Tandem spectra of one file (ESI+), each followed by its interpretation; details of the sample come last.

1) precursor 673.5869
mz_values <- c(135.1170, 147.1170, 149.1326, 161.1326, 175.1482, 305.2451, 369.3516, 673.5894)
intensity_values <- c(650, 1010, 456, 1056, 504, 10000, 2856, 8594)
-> C45H78NaO2+; most likely C45H78O2 as [M+Na]+. No structure assigned. Likely class: Steroids and steroid derivatives. Observed at 29.1 min.
Fragment ions: 135.1170 = C10H15+ | 147.1170 = C11H15+ | 149.1326 = C11H17+ | 161.1326 = C12H17+ | 175.1482 = C13H19+ | 305.2451 = C18H34NaO2+ | 369.3516 = C27H45+ | 673.5894 = C45H78NaO2+ precursor

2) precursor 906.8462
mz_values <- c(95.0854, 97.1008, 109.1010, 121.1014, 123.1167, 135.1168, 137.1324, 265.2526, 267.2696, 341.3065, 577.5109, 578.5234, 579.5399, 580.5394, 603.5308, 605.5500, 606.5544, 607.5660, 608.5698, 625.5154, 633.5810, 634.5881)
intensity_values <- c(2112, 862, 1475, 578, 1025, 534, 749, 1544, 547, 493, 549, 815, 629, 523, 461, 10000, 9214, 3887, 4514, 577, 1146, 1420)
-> [M+NH4]+ of TG 54:1, C57H108O6 (rule-based lipid annotation). Observed at 29.2 min.
Fragment ions: 95.0854 = C7H11+ | 97.1008 = C7H13+ | 109.1010 = C8H13+ | 121.1014 = C9H13+ | 123.1167 = C9H15+ | 135.1168 = C10H15+ | 137.1324 = C10H17+ | 265.2526 = C18H33O+ | 605.5500 = C39H73O4+ | 607.5660 = C39H75O4+ | 633.5810 = C41H77O4+

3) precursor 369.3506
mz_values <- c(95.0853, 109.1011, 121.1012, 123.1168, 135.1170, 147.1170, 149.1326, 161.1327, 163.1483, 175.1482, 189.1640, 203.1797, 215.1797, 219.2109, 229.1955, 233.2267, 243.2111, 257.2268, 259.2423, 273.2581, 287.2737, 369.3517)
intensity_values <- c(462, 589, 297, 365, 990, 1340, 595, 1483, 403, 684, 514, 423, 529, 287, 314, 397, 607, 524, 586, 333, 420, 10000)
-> Ion formula C27H45+; adduct and structure open. Likely class: Steroids and steroid derivatives. Observed at 29.3 min.
Fragment ions: 95.0853 = C7H11+ | 109.1011 = C8H13+ | 121.1012 = C9H13+ | 123.1168 = C9H15+ | 135.1170 = C10H15+ | 147.1170 = C11H15+ | 149.1326 = C11H17+ | 161.1327 = C12H17+ | 163.1483 = C12H19+ | 175.1482 = C13H19+ (loss of C14H26) | 189.1640 = C14H21+ (loss of C13H24) | 203.1797 = C15H23+ (loss of C12H22) | 215.1797 = C16H23+ (loss of C11H22) | 219.2109 = C16H27+ (loss of C11H18) | 229.1955 = C17H25+ (loss of C10H20) | 233.2267 = C17H29+ (loss of C10H16) | 243.2111 = C18H27+ (loss of C9H18) | 257.2268 = C19H29+ (loss of C8H16) | 259.2423 = C19H31+ (loss of C8H14) | 273.2581 = C20H33+ (loss of C7H12) | 287.2737 = C21H35+ (loss of C6H10) | 369.3517 = C27H45+ precursor

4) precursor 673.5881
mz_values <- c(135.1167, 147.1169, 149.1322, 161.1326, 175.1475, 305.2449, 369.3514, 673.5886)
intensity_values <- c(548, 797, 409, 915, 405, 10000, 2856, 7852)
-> C45H78NaO2+; most likely C45H78O2 as [M+Na]+. No structure assigned. Likely class: Steroids and steroid derivatives. Observed at 29.3 min.
Fragment ions: 135.1167 = C10H15+ | 147.1169 = C11H15+ | 149.1322 = C11H17+ | 161.1326 = C12H17+ | 175.1475 = C13H19+ | 305.2449 = C18H34NaO2+ | 369.3514 = C27H45+ | 673.5886 = C45H78NaO2+ precursor

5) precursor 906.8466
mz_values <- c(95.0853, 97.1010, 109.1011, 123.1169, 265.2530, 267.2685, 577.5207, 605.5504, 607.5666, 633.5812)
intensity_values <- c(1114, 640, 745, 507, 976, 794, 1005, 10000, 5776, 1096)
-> triacylglycerol; TG 54:1; C57H108O6; [M+NH4]+. Observed at 29.3 min.
Fragment ions: 95.0853 = C7H11+ | 97.1010 = C7H13+ | 109.1011 = C8H13+ | 123.1169 = C9H15+ | 265.2530 = C18H33O+ | 267.2685 = C18H35O+ | 577.5207 = C37H69O4+ | 605.5504 = C39H73O4+ | 607.5666 = C39H75O4+ | 633.5812 = C41H77O4+

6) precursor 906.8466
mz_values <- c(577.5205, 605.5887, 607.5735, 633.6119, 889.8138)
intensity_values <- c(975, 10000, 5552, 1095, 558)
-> Tentative composition C57H112NO6+. Observed at 29.3 min.
Fragment ions: 577.5205 = C37H69O4+ | 605.5887 = C40H77O3+

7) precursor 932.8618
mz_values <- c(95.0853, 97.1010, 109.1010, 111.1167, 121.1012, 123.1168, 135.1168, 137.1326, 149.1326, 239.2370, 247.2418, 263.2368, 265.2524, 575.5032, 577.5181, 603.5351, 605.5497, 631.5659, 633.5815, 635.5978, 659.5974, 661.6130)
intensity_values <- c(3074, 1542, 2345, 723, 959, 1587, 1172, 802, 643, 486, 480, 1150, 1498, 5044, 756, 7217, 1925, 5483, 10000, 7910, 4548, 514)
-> Lipid: TG 56:2 (C59H110O6, [M+NH4]+). Observed at 29.3 min.
Fragment ions: 95.0853 = C7H11+ | 97.1010 = C7H13+ | 109.1010 = C8H13+ | 111.1167 = C8H15+ | 121.1012 = C9H13+ | 123.1168 = C9H15+ | 135.1168 = C10H15+ | 137.1326 = C10H17+ | 149.1326 = C11H17+ | 239.2370 = C16H31O+ | 247.2418 = C18H31+ | 263.2368 = C18H31O+ | 265.2524 = C18H33O+ | 575.5032 = C37H67O4+ | 577.5181 = C37H69O4+ | 603.5351 = C39H71O4+ | 605.5497 = C39H73O4+ | 631.5659 = C41H75O4+ | 633.5815 = C41H77O4+ | 635.5978 = C41H79O4+ | 659.5974 = C43H79O4+ | 661.6130 = C43H81O4+

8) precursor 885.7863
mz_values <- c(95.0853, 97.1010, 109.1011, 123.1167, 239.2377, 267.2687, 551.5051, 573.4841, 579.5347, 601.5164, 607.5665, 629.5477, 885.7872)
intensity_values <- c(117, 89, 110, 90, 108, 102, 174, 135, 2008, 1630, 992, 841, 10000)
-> C55H106NaO6+; most likely C55H106O6 as [M+Na]+. No structure assigned. Likely class: Glycerolipids. Observed at 29.4 min.
Fragment ions: 95.0853 = C7H11+ | 97.1010 = C7H13+ | 109.1011 = C8H13+ | 123.1167 = C9H15+ | 239.2377 = C16H31O+ | 267.2687 = C18H35O+ | 551.5051 = C35H67O4+ | 573.4841 = C35H66NaO4+ | 579.5347 = C37H71O4+ | 601.5164 = C37H70NaO4+ | 607.5665 = C39H75O4+ | 629.5477 = C39H74NaO4+ | 885.7872 = C55H106NaO6+ precursor

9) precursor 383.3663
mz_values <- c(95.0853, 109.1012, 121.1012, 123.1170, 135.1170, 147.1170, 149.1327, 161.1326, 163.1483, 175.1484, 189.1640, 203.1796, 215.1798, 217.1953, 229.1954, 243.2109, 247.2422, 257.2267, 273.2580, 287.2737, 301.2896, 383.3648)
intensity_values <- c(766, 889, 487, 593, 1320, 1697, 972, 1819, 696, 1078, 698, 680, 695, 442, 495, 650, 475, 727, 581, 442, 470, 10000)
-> Ion formula C28H47+; adduct and structure open. Likely class: Steroids and steroid derivatives. Observed at 29.4 min.
Fragment ions: 95.0853 = C7H11+ | 109.1012 = C8H13+ | 121.1012 = C9H13+ | 123.1170 = C9H15+ | 135.1170 = C10H15+ | 147.1170 = C11H15+ | 149.1327 = C11H17+ | 161.1326 = C12H17+ | 163.1483 = C12H19+ | 175.1484 = C13H19+ | 189.1640 = C14H21+ (loss of C14H26) | 203.1796 = C15H23+ (loss of C13H24) | 215.1798 = C16H23+ (loss of C12H24) | 217.1953 = C16H25+ (loss of C12H22) | 229.1954 = C17H25+ (loss of C11H22) | 243.2109 = C18H27+ (loss of C10H20) | 247.2422 = C18H31+ (loss of C10H16) | 257.2267 = C19H29+ (loss of C9H18) | 273.2580 = C20H33+ (loss of C8H14) | 287.2737 = C21H35+ (loss of C7H12) | 301.2896 = C22H37+ (loss of C6H10) | 383.3648 = C28H47+ precursor

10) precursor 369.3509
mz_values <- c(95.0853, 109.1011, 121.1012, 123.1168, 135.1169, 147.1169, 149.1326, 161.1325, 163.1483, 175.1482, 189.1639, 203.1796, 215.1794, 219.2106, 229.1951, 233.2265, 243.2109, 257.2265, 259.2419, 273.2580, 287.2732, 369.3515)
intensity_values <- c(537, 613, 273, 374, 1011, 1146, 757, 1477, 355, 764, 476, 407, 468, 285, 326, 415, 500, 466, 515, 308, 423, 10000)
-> Ion formula C27H45+; adduct and structure open. Likely class: Steroids and steroid derivatives. Observed at 29.4 min.
Fragment ions: 95.0853 = C7H11+ | 109.1011 = C8H13+ | 121.1012 = C9H13+ | 123.1168 = C9H15+ | 135.1169 = C10H15+ | 147.1169 = C11H15+ | 149.1326 = C11H17+ | 161.1325 = C12H17+ | 163.1483 = C12H19+ | 175.1482 = C13H19+ (loss of C14H26) | 189.1639 = C14H21+ (loss of C13H24) | 203.1796 = C15H23+ (loss of C12H22) | 215.1794 = C16H23+ (loss of C11H22) | 219.2106 = C16H27+ (loss of C11H18) | 229.1951 = C17H25+ (loss of C10H20) | 233.2265 = C17H29+ (loss of C10H16) | 243.2109 = C18H27+ (loss of C9H18) | 257.2265 = C19H29+ (loss of C8H16) | 259.2419 = C19H31+ (loss of C8H14) | 273.2580 = C20H33+ (loss of C7H12) | 287.2732 = C21H35+ (loss of C6H10) | 369.3515 = C27H45+ precursor

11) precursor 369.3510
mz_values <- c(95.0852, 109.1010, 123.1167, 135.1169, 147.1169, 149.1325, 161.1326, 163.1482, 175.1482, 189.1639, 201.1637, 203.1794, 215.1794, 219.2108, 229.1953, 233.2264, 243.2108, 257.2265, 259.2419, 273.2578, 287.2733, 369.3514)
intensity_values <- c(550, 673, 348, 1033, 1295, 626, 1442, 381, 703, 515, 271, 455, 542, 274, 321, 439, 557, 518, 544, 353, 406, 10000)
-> Ion formula C27H45+; adduct and structure open. Likely class: Steroids and steroid derivatives. Observed at 29.6 min.
Fragment ions: 95.0852 = C7H11+ | 109.1010 = C8H13+ | 123.1167 = C9H15+ | 135.1169 = C10H15+ | 147.1169 = C11H15+ | 149.1325 = C11H17+ | 161.1326 = C12H17+ | 163.1482 = C12H19+ | 175.1482 = C13H19+ (loss of C14H26) | 189.1639 = C14H21+ (loss of C13H24) | 201.1637 = C15H21+ (loss of C12H24) | 203.1794 = C15H23+ (loss of C12H22) | 215.1794 = C16H23+ (loss of C11H22) | 219.2108 = C16H27+ (loss of C11H18) | 229.1953 = C17H25+ (loss of C10H20) | 233.2264 = C17H29+ (loss of C10H16) | 243.2108 = C18H27+ (loss of C9H18) | 257.2265 = C19H29+ (loss of C8H16) | 259.2419 = C19H31+ (loss of C8H14) | 273.2578 = C20H33+ (loss of C7H12) | 287.2733 = C21H35+ (loss of C6H10) | 369.3514 = C27H45+ precursor

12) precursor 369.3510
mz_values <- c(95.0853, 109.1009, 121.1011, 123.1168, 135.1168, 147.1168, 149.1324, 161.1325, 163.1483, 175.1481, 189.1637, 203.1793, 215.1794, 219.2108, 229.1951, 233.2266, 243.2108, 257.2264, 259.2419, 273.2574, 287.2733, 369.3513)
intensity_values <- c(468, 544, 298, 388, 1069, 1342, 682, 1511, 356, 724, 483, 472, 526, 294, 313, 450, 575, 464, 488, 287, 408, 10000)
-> Ion formula C27H45+; adduct and structure open. Likely class: Steroids and steroid derivatives. Observed at 29.8 min.
Fragment ions: 95.0853 = C7H11+ | 109.1009 = C8H13+ | 121.1011 = C9H13+ | 123.1168 = C9H15+ | 135.1168 = C10H15+ | 147.1168 = C11H15+ | 149.1324 = C11H17+ | 161.1325 = C12H17+ | 163.1483 = C12H19+ | 175.1481 = C13H19+ (loss of C14H26) | 189.1637 = C14H21+ (loss of C13H24) | 203.1793 = C15H23+ (loss of C12H22) | 215.1794 = C16H23+ (loss of C11H22) | 219.2108 = C16H27+ (loss of C11H18) | 229.1951 = C17H25+ (loss of C10H20) | 233.2266 = C17H29+ (loss of C10H16) | 243.2108 = C18H27+ (loss of C9H18) | 257.2264 = C19H29+ (loss of C8H16) | 259.2419 = C19H31+ (loss of C8H14) | 273.2574 = C20H33+ (loss of C7H12) | 287.2733 = C21H35+ (loss of C6H10) | 369.3513 = C27H45+ precursor

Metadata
Species: Homo sapiens
Acquired on: LTQ Velos ETD
Method: LC-MS/MS lipidomics positive mode
Clinical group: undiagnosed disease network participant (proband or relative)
Material: blood plasma
Project: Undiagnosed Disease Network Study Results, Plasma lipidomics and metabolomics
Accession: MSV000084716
